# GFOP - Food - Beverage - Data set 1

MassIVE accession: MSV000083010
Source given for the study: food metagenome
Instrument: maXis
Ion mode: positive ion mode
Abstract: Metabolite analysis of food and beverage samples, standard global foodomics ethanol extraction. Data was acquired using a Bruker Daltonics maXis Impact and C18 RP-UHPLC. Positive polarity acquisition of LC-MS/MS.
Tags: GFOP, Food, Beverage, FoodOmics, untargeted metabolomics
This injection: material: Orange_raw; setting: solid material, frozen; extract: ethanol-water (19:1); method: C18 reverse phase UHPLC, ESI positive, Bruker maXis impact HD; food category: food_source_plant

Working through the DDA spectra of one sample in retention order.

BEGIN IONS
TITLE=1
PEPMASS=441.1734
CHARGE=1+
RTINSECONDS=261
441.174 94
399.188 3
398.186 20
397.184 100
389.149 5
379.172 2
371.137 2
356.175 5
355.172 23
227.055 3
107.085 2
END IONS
Ion C19H30NaO10+, likely [M+Na]+ of C19H30O10; structure open. Confidence 0.92.
Peak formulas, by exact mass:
  355.172: C16H28NaO7+
  397.184: C18H30NaO8+
  441.174: C19H30NaO10+ (precursor)

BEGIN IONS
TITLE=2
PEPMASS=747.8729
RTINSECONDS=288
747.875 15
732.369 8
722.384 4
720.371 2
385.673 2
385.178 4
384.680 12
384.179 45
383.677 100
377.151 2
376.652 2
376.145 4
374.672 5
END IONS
No confident match or formula.

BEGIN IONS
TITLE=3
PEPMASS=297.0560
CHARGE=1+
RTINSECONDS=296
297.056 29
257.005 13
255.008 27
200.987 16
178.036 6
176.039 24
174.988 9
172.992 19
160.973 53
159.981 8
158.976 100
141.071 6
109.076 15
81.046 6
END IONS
[M+H]+ of imazalil (C14H14Cl2N2O); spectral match. C=CCOC(Cn1ccnc1)c1ccc(Cl)cc1Cl. Compound class: Benzenoids > Benzene and substituted derivatives.
Peak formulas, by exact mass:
  81.046: C4H5N2+ (*Cn1ccnc1)
  109.076: C6H9N2+
  158.976: C7H5Cl2+
  172.992: C8H7Cl2+
  176.039: C11H9Cl+•
  200.987: C9H7Cl2O+
  255.008: C11H9Cl2N2O+
  297.056: C14H15Cl2N2O+ (precursor)
